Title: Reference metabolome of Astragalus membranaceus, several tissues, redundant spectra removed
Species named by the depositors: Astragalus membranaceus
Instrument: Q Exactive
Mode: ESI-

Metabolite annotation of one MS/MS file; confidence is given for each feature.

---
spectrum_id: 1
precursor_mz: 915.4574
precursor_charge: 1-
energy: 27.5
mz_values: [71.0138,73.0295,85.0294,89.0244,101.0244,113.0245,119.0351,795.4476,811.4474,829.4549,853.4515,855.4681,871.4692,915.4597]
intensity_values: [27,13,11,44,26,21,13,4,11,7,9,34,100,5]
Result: Likely formula C45H72O19 ([M-H]-, ion C45H71O19-).
Assigned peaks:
71.0138: C3H3O2-
73.0295: C3H5O2-
85.0294: C4H5O2-
89.0244: C3H5O3-
101.0244: C4H5O3-
113.0245: C5H5O3-
119.0351: C4H7O4-
811.4474: C42H67O15-
871.4692: C44H71O17- (loss of CO2)
915.4597: precursor

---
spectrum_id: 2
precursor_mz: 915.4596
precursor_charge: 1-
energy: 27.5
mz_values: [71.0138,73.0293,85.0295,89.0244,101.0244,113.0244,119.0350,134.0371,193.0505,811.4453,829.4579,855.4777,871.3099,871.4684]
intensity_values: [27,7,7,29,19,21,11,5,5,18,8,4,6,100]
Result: Likely formula C45H72O19 ([M-H]-, ion C45H71O19-).
Assigned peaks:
71.0138: C3H3O2-
73.0293: C3H5O2-
85.0295: C4H5O2-
89.0244: C3H5O3-
101.0244: C4H5O3-
113.0244: C5H5O3-
119.0350: C4H7O4-
193.0505: C10H9O4-
829.4579: C42H69O16- (loss of C3H2O3)
871.4684: C44H71O17- (loss of CO2)

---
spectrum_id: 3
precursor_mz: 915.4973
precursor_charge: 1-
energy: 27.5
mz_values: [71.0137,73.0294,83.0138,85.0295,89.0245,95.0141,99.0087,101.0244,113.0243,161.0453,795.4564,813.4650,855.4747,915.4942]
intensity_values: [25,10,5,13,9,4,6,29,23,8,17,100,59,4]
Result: The ion is C46H75O18-.
Assigned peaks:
71.0137: C3H3O2-
73.0294: C3H5O2-
83.0138: C4H3O2-
85.0295: C4H5O2-
89.0245: C3H5O3-
99.0087: C4H3O3-
101.0244: C4H5O3-
113.0243: C5H5O3-
161.0453: C6H9O5-
795.4564: C42H67O14-
813.4650: C42H69O15-
855.4747: C44H71O16- (loss of C2H4O2)
915.4942: precursor

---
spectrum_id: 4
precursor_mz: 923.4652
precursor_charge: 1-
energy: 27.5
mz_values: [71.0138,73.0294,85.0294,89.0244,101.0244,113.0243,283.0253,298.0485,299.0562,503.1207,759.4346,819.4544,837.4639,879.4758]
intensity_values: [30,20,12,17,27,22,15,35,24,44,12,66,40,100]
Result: Likely formula C47H72O18 ([M-H]-, ion C47H71O18-).
Assigned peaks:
71.0138: C3H3O2-
73.0294: C3H5O2-
85.0294: C4H5O2-
89.0244: C3H5O3-
101.0244: C4H5O3-
113.0243: C5H5O3-
298.0485: C16H10O6-•
299.0562: C16H11O6-
503.1207: C24H23O12-
759.4346: C42H63O12-
819.4544: C44H67O14-
837.4639: C44H69O15- (loss of C3H2O3)
879.4758: C46H71O16- (loss of CO2)

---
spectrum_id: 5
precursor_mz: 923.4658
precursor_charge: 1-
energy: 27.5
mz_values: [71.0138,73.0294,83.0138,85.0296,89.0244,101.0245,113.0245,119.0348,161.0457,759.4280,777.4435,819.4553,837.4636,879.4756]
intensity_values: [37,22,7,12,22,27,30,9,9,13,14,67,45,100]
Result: Likely formula C47H72O18 ([M-H]-, ion C47H71O18-).
Assigned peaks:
71.0138: C3H3O2-
73.0294: C3H5O2-
83.0138: C4H3O2-
85.0296: C4H5O2-
89.0244: C3H5O3-
101.0245: C4H5O3-
113.0245: C5H5O3-
119.0348: C4H7O4-
161.0457: C6H9O5-
777.4435: C42H65O13-
819.4553: C44H67O14-
837.4636: C44H69O15- (loss of C3H2O3)
879.4756: C46H71O16- (loss of CO2)

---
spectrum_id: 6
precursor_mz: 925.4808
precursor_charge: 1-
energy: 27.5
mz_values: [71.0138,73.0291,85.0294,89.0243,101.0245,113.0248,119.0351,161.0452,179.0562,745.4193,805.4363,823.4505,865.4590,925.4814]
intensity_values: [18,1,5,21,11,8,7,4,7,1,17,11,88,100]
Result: The ion is C47H73O18-. Likely class: Steroids and steroid derivatives.
Assigned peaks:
71.0138: C3H3O2-
85.0294: C4H5O2-
89.0243: C3H5O3-
101.0245: C4H5O3-
113.0248: C5H5O3-
119.0351: C4H7O4-
161.0452: C6H9O5-
179.0562: C6H11O6-
823.4505: C43H67O15-
865.4590: C45H69O16- (loss of C2H4O2)
925.4814: precursor

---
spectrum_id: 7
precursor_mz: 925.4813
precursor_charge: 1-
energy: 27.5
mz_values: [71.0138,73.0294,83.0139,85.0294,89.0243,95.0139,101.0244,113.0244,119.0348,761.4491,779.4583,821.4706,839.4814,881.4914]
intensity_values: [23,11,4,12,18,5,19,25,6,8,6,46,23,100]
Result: Likely formula C47H74O18 ([M-H]-, ion C47H73O18-).
Assigned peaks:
71.0138: C3H3O2-
73.0294: C3H5O2-
85.0294: C4H5O2-
89.0243: C3H5O3-
95.0139: C5H3O2-
101.0244: C4H5O3-
113.0244: C5H5O3-
119.0348: C4H7O4-
761.4491: C42H65O12-
779.4583: C42H67O13-
821.4706: C44H69O14-
839.4814: C44H71O15- (loss of C3H2O3)
881.4914: C46H73O16- (loss of CO2)

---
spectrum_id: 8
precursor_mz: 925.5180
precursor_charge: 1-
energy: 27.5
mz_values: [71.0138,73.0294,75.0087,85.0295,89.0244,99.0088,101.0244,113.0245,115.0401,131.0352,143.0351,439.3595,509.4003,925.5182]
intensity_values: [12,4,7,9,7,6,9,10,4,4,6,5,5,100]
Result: C48H78O17, [M-H]-, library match (level 2). SMILES CC1OC(OC2C(OC3C(OC4CCC5(C)C(CCC6(C)C5CC=C5C7CC(C)(C)CC(O)C7(C)CCC56C)C4(C)C)OC(C(=O)O)C(O)C3O)OC(CO)C(O)C2O)C(O)C(O)C1O No standard was run, so an isomer is possible.
Assigned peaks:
71.0138: C3H3O2-
73.0294: C3H5O2-
75.0087: C2H3O3-
85.0295: C4H5O2-
89.0244: C3H5O3-
99.0088: C4H3O3-
101.0244: C4H5O3-
113.0245: C5H5O3-
115.0401: C5H7O3-
131.0352: C5H7O4-
143.0351: C6H7O4-
439.3595: C30H47O2-
509.4003: C34H53O3-
925.5182: precursor

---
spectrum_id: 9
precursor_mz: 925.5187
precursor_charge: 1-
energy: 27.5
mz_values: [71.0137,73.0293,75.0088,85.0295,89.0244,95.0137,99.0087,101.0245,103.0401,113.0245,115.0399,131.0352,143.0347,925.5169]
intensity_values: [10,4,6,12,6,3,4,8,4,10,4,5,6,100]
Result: Level 2: C48H78O17 | [M-H]- | CC1OC(OC2C(OC3C(OC4CCC5(C)C(CCC6(C)C5CC=C5C7CC(C)(C)CC(O)C7(C)CCC56C)C4(C)C)OC(C(=O)O)C(O)C3O)OC(CO)C(O)C2O)C(O)C(O)C1O A positional isomer or stereoisomer could give the same spectrum.
Assigned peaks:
71.0137: C3H3O2-
73.0293: C3H5O2-
75.0088: C2H3O3-
85.0295: C4H5O2-
89.0244: C3H5O3-
95.0137: C5H3O2-
99.0087: C4H3O3-
101.0245: C4H5O3-
103.0401: C4H7O3-
113.0245: C5H5O3-
115.0399: C5H7O3-
131.0352: C5H7O4-
143.0347: C6H7O4-
925.5169: precursor

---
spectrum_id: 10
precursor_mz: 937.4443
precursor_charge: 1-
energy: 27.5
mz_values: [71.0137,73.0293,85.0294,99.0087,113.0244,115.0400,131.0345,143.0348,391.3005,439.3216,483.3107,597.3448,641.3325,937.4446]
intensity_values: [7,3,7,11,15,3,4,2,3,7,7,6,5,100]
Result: Likely formula C47H70O19 ([M-H]-, ion C47H69O19-).
Assigned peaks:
71.0137: C3H3O2-
73.0293: C3H5O2-
85.0294: C4H5O2-
99.0087: C4H3O3-
113.0244: C5H5O3-
115.0400: C5H7O3-
131.0345: C5H7O4-
143.0348: C6H7O4-
391.3005: C28H39O-
439.3216: C29H43O3-
483.3107: C30H43O5-
597.3448: C35H49O8-
641.3325: C36H49O10-
937.4446: precursor

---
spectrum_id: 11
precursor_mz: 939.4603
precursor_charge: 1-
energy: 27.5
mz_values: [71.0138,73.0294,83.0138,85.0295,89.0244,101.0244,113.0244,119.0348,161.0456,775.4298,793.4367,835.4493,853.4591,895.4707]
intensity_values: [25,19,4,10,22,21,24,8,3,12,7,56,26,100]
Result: Likely formula C47H72O19 ([M-H]-, ion C47H71O19-).
Assigned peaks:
71.0138: C3H3O2-
73.0294: C3H5O2-
85.0295: C4H5O2-
89.0244: C3H5O3-
101.0244: C4H5O3-
113.0244: C5H5O3-
119.0348: C4H7O4-
775.4298: C42H63O13-
793.4367: C42H65O14-
835.4493: C44H67O15-
853.4591: C44H69O16- (loss of C3H2O3)
895.4707: C46H71O17- (loss of CO2)

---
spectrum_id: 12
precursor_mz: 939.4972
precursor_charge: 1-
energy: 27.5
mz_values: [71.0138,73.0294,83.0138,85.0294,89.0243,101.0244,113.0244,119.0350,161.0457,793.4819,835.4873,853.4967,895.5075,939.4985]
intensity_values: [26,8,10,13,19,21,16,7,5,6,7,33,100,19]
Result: Likely formula C48H76O18 ([M-H]-, ion C48H75O18-). Likely class: Steroids and steroid derivatives.
Assigned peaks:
71.0138: C3H3O2-
73.0294: C3H5O2-
83.0138: C4H3O2-
85.0294: C4H5O2-
89.0243: C3H5O3-
101.0244: C4H5O3-
113.0244: C5H5O3-
119.0350: C4H7O4-
161.0457: C6H9O5-
835.4873: C45H71O14-
853.4967: C45H73O15- (loss of C3H2O3)
895.5075: C47H75O16- (loss of CO2)
939.4985: precursor

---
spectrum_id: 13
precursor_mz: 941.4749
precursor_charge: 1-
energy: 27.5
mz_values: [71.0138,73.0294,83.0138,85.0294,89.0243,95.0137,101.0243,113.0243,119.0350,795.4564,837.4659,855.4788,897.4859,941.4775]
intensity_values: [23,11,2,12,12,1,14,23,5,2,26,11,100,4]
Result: Likely formula C47H74O19 ([M-H]-, ion C47H73O19-).
Assigned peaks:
71.0138: C3H3O2-
73.0294: C3H5O2-
85.0294: C4H5O2-
89.0243: C3H5O3-
101.0243: C4H5O3-
113.0243: C5H5O3-
119.0350: C4H7O4-
837.4659: C44H69O15-
855.4788: C44H71O16- (loss of C3H2O3)
897.4859: C46H73O17- (loss of CO2)
941.4775: precursor

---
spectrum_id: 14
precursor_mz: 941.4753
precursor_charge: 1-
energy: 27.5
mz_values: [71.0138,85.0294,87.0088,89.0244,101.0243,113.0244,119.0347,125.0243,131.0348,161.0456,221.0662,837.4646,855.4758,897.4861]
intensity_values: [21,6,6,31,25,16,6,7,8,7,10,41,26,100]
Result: Likely formula C47H74O19 ([M-H]-, ion C47H73O19-).
Assigned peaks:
71.0138: C3H3O2-
85.0294: C4H5O2-
87.0088: C3H3O3-
89.0244: C3H5O3-
101.0243: C4H5O3-
113.0244: C5H5O3-
119.0347: C4H7O4-
125.0243: C6H5O3-
131.0348: C5H7O4-
161.0456: C6H9O5-
221.0662: C8H13O7-
837.4646: C44H69O15-
855.4758: C44H71O16- (loss of C3H2O3)
897.4861: C46H73O17- (loss of CO2)

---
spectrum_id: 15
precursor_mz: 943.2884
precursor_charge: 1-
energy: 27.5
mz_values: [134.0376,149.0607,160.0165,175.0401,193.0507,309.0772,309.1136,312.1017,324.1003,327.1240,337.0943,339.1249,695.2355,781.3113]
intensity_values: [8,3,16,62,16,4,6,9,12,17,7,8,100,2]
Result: The ion is C45H51O22-.
Assigned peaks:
175.0401: C10H7O3-
193.0507: C10H9O4-
309.0772: C18H13O5-
309.1136: C19H17O4-
324.1003: C19H16O5-•
327.1240: C19H19O5-
337.0943: C16H17O8-
339.1249: C20H19O5-
695.2355: C36H39O14-

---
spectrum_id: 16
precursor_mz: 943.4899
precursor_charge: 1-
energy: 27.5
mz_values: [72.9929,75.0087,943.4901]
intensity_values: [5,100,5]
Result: The ion is C47H75O19-.
Assigned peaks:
72.9929: C2HO3-
75.0087: C2H3O3-
943.4901: precursor

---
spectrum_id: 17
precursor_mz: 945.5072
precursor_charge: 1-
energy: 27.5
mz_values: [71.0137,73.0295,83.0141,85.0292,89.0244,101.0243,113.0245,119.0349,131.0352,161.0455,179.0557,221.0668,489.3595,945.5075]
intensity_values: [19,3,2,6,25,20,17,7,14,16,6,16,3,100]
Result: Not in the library, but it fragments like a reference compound (CC(C)=C(C)CC(OC1OC(CO)C(O)C(O)C1O)C(C)C1CCC2C3CC=C4CC(OC5OC(COC6OC(CO)C(O)C(O)C6O)C(O)C(O)C5O)CC(O)C4(C)C3CCC12C) offset by +30.0106 = +CH2O. (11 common, 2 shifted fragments) That gives C47H78O19 ([M-H]-). The link is tentative.
Assigned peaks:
71.0137: C3H3O2-
73.0295: C3H5O2-
83.0141: C4H3O2-
85.0292: C4H5O2-
89.0244: C3H5O3-
101.0243: C4H5O3-
113.0245: C5H5O3-
119.0349: C4H7O4-
131.0352: C5H7O4-
161.0455: C6H9O5-
179.0557: C6H11O6-
221.0668: C8H13O7-
945.5075: precursor

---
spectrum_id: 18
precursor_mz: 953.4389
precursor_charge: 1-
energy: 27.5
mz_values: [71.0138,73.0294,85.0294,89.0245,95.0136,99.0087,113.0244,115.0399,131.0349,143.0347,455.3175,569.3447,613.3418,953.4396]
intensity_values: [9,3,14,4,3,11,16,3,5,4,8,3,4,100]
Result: Likely formula C47H70O20 ([M-H]-, ion C47H69O20-). Likely class: Prenol lipids.
Assigned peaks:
71.0138: C3H3O2-
73.0294: C3H5O2-
85.0294: C4H5O2-
89.0245: C3H5O3-
95.0136: C5H3O2-
99.0087: C4H3O3-
113.0244: C5H5O3-
115.0399: C5H7O3-
131.0349: C5H7O4-
143.0347: C6H7O4-
455.3175: C29H43O4-
953.4396: precursor

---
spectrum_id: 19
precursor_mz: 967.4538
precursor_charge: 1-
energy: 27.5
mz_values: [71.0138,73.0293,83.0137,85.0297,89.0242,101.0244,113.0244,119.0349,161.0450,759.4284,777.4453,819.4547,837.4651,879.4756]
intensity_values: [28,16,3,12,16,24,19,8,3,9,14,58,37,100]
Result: Likely formula C48H72O20 ([M-H]-, ion C48H71O20-).
Assigned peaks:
71.0138: C3H3O2-
73.0293: C3H5O2-
85.0297: C4H5O2-
89.0242: C3H5O3-
101.0244: C4H5O3-
113.0244: C5H5O3-
119.0349: C4H7O4-
777.4453: C42H65O13-
819.4547: C44H67O14-
837.4651: C44H69O15-
879.4756: C46H71O16- (loss of C2O4)

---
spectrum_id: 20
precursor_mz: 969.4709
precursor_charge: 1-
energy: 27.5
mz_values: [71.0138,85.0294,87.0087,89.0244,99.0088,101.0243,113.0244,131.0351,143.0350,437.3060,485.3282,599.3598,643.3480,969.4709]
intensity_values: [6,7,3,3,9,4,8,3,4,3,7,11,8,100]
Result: Likely formula C48H74O20 ([M-H]-, ion C48H73O20-). Likely class: Prenol lipids.
Assigned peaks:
71.0138: C3H3O2-
85.0294: C4H5O2-
87.0087: C3H3O3-
89.0244: C3H5O3-
99.0088: C4H3O3-
101.0243: C4H5O3-
113.0244: C5H5O3-
131.0351: C5H7O4-
143.0350: C6H7O4-
437.3060: C29H41O3-
485.3282: C30H45O5-
599.3598: C35H51O8-
643.3480: C36H51O10-
969.4709: precursor

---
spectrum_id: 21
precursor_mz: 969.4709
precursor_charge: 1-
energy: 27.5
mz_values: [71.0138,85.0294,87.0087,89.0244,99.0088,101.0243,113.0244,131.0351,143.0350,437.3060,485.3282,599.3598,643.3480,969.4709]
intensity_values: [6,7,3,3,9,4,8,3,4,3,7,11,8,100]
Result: Likely formula C48H74O20 ([M-H]-, ion C48H73O20-). Likely class: Prenol lipids.
Assigned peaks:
71.0138: C3H3O2-
85.0294: C4H5O2-
87.0087: C3H3O3-
89.0244: C3H5O3-
99.0088: C4H3O3-
101.0243: C4H5O3-
113.0244: C5H5O3-
131.0351: C5H7O4-
143.0350: C6H7O4-
437.3060: C29H41O3-
485.3282: C30H45O5-
599.3598: C35H51O8-
643.3480: C36H51O10-
969.4709: precursor

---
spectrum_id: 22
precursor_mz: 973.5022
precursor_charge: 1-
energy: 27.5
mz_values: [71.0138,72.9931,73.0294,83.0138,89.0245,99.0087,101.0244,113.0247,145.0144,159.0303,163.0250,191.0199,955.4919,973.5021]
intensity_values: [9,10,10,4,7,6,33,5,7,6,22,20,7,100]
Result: Likely formula C48H78O20 ([M-H]-, ion C48H77O20-).
Assigned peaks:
71.0138: C3H3O2-
72.9931: C2HO3-
73.0294: C3H5O2-
83.0138: C4H3O2-
89.0245: C3H5O3-
99.0087: C4H3O3-
101.0244: C4H5O3-
113.0247: C5H5O3-
145.0144: C5H5O5-
159.0303: C6H7O5-
163.0250: C5H7O6-
191.0199: C6H7O7-
955.4919: C48H75O19- (loss of H2O)
973.5021: precursor
Chance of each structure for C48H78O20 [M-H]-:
CC1OC(OC2C(OC3C(O)C(OC4CCC5(C)C(CCC6(C)C5CC=C5C7CC(C)(C)C(O)C(O)C7(CO)C(O)CC56C)C4(C)C)OC(C(=O)O)C3O)OC(CO)C(O)C2O)C(O)C(O)C1O 0.04
CC1OC(OC2C(OC3C(OC4CCC5(C)C(CCC6(C)C5CC=C5C7CC(C)(CO)C(O)C(O)C7(C)CCC56C)C4(C)CO)OC(C(=O)O)C(O)C3O)OC(CO)C(O)C2O)C(O)C(O)C1O 0.04
CC(=O)C1CCC2(C)C1C(=O)CC1C3(C)CCC(OC4OC(COC5OC(C)C(O)C(O)C5O)C(O)C(OC5OC(C)C(O)C(O)C5O)C4OC4OC(C)C(O)C(O)C4O)C(C)(C)C3CCC12C 0.03
not listed 0.89

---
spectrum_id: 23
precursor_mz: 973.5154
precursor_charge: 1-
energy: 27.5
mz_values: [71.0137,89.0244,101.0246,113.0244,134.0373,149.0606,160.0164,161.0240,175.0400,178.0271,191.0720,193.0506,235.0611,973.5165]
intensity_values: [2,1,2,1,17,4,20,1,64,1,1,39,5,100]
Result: Likely formula C52H78O17 ([M-H]-, ion C52H77O17-).
Assigned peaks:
134.0373: C8H6O2-•
149.0606: C9H9O2-
175.0400: C10H7O3-
193.0506: C10H9O4-
235.0611: C12H11O5-
973.5165: precursor

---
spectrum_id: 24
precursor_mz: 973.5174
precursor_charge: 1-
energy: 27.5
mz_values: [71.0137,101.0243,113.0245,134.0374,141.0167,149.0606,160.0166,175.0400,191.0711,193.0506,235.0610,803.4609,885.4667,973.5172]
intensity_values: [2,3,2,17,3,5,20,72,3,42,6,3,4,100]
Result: Likely formula C52H78O17 ([M-H]-, ion C52H77O17-).
Assigned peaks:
101.0243: C4H5O3-
134.0374: C8H6O2-•
149.0606: C9H9O2-
175.0400: C10H7O3-
193.0506: C10H9O4-
235.0610: C12H11O5-
885.4667: C48H69O15- (loss of C4H8O2)
973.5172: precursor

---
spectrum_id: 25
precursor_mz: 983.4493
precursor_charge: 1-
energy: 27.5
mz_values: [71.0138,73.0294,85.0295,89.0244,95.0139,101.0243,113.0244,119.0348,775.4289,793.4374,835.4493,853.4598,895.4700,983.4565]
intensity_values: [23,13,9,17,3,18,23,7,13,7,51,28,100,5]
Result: The ion is C48H71O21-.
Assigned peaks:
71.0138: C3H3O2-
73.0294: C3H5O2-
85.0295: C4H5O2-
89.0244: C3H5O3-
101.0243: C4H5O3-
113.0244: C5H5O3-
119.0348: C4H7O4-
775.4289: C42H63O13-
793.4374: C42H65O14-
835.4493: C44H67O15-
853.4598: C44H69O16-
895.4700: C46H71O17- (loss of C2O4)
983.4565: precursor

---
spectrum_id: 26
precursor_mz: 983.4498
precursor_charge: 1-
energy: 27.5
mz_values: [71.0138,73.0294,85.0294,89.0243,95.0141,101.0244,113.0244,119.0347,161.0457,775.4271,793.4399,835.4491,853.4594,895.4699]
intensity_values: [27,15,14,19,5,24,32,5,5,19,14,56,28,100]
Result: The ion is C48H71O21-.
Assigned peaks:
71.0138: C3H3O2-
73.0294: C3H5O2-
85.0294: C4H5O2-
89.0243: C3H5O3-
95.0141: C5H3O2-
101.0244: C4H5O3-
113.0244: C5H5O3-
119.0347: C4H7O4-
161.0457: C6H9O5-
775.4271: C42H63O13-
793.4399: C42H65O14-
835.4491: C44H67O15-
853.4594: C44H69O16-
895.4699: C46H71O17- (loss of C2O4)

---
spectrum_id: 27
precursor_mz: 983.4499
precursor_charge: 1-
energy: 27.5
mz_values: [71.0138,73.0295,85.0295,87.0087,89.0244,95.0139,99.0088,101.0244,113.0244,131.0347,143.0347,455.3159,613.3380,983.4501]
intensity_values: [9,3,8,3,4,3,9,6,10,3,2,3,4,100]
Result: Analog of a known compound (CC1(C)CC2C3=CCC4C5(C)CCC(OC6OC(C(=O)O)C(O)C(O)C6OC6OC(CO)C(O)C(O)C6O)C(C)(C)C5CCC4(C)C3(C)C=CC2(C(=O)O)CC1OC1OC(CO)C(O)C(O)C1O); mass difference +13.9793, +O -H2. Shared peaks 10, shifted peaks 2. That gives C48H72O21 ([M-H]-). Treat the relationship as a lead only.
Assigned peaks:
71.0138: C3H3O2-
73.0295: C3H5O2-
85.0295: C4H5O2-
87.0087: C3H3O3-
89.0244: C3H5O3-
95.0139: C5H3O2-
99.0088: C4H3O3-
101.0244: C4H5O3-
113.0244: C5H5O3-
983.4501: precursor

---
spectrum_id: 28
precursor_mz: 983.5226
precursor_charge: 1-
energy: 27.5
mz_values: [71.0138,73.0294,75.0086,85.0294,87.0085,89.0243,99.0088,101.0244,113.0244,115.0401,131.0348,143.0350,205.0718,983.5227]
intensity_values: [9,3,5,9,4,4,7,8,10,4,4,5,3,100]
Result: Likely formula C50H80O19 ([M-H]-, ion C50H79O19-). Likely class: Prenol lipids.
Assigned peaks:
71.0138: C3H3O2-
73.0294: C3H5O2-
75.0086: C2H3O3-
85.0294: C4H5O2-
87.0085: C3H3O3-
89.0243: C3H5O3-
99.0088: C4H3O3-
101.0244: C4H5O3-
113.0244: C5H5O3-
115.0401: C5H7O3-
131.0348: C5H7O4-
143.0350: C6H7O4-
205.0718: C8H13O6-
983.5227: precursor

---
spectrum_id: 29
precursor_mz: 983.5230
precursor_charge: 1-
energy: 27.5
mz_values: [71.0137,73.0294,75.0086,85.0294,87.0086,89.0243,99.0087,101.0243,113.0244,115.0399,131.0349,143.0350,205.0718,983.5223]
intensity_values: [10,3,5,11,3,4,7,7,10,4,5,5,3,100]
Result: Likely formula C50H80O19 ([M-H]-, ion C50H79O19-).
Assigned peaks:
71.0137: C3H3O2-
73.0294: C3H5O2-
75.0086: C2H3O3-
85.0294: C4H5O2-
87.0086: C3H3O3-
89.0243: C3H5O3-
99.0087: C4H3O3-
101.0243: C4H5O3-
113.0244: C5H5O3-
115.0399: C5H7O3-
131.0349: C5H7O4-
143.0350: C6H7O4-
205.0718: C8H13O6-
983.5223: precursor

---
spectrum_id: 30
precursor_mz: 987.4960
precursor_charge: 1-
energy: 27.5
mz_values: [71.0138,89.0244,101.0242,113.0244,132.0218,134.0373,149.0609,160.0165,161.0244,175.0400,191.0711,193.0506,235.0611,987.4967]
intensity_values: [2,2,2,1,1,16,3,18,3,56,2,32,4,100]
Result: Likely formula C52H76O18 ([M-H]-, ion C52H75O18-).
Assigned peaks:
134.0373: C8H6O2-•
149.0609: C9H9O2-
161.0244: C9H5O3-
175.0400: C10H7O3-
191.0711: C11H11O3-
193.0506: C10H9O4-
235.0611: C12H11O5-
987.4967: precursor

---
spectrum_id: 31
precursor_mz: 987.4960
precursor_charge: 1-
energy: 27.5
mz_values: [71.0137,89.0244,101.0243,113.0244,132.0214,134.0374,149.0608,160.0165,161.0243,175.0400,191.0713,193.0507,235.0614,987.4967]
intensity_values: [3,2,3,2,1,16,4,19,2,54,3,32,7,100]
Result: Likely formula C52H76O18 ([M-H]-, ion C52H75O18-).
Assigned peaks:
71.0137: C3H3O2-
89.0244: C3H5O3-
101.0243: C4H5O3-
134.0374: C8H6O2-•
149.0608: C9H9O2-
161.0243: C9H5O3-
175.0400: C10H7O3-
191.0713: C11H11O3-
193.0507: C10H9O4-
235.0614: C12H11O5-
987.4967: precursor

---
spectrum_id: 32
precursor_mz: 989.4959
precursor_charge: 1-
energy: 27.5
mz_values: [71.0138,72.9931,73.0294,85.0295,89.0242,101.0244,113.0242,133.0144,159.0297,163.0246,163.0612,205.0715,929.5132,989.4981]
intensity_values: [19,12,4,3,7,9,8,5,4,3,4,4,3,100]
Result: Likely formula C48H78O21 ([M-H]-, ion C48H77O21-).
Assigned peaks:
71.0138: C3H3O2-
72.9931: C2HO3-
73.0294: C3H5O2-
85.0295: C4H5O2-
89.0242: C3H5O3-
101.0244: C4H5O3-
113.0242: C5H5O3-
133.0144: C4H5O5-
159.0297: C6H7O5-
163.0246: C5H7O6-
163.0612: C6H11O5-
205.0715: C8H13O6-
989.4981: precursor
Chance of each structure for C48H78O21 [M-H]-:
CC1OC(OC2C(OC3C(OC4CCC5(C)C(CCC6(C)C5CC=C5C7CC(C)(C)C(O)C(O)C7(CO)C(O)C(O)C56C)C4(C)C)OC(C(=O)O)C(O)C3O)OC(CO)C(O)C2O)C(O)C(O)C1O (in silico) 0.04
CC1OC(OC2C(OC3C(OC4CCC5(C)C(CCC6(C)C5CC=C5C7CC(C)(C)C(O)C(O)C7(CO)C(O)CC56C)C4(C)CO)OC(C(=O)O)C(O)C3O)OC(CO)C(O)C2O)C(O)C(O)C1O (in silico) 0.03
CC1OC(OC2C(OC3CCC4(C)C(CCC5(C)C4CC=C4C6CC(C)(C)C(O)C(O)C6(CO)C(O)CC45C)C3(C)CO)OC(C(=O)O)C(OC3OC(CO)C(O)C(O)C3O)C2O)C(O)C(O)C1O 0.03
not listed 0.90

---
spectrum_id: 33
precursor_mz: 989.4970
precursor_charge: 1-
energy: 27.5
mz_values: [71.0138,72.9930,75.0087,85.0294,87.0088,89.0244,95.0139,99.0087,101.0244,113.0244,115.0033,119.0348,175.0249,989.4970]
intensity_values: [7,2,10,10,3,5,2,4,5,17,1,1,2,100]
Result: Likely formula C48H78O21 ([M-H]-, ion C48H77O21-).
Assigned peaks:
71.0138: C3H3O2-
72.9930: C2HO3-
75.0087: C2H3O3-
85.0294: C4H5O2-
87.0088: C3H3O3-
89.0244: C3H5O3-
95.0139: C5H3O2-
99.0087: C4H3O3-
101.0244: C4H5O3-
113.0244: C5H5O3-
115.0033: C4H3O4-
119.0348: C4H7O4-
175.0249: C6H7O6-
989.4970: precursor
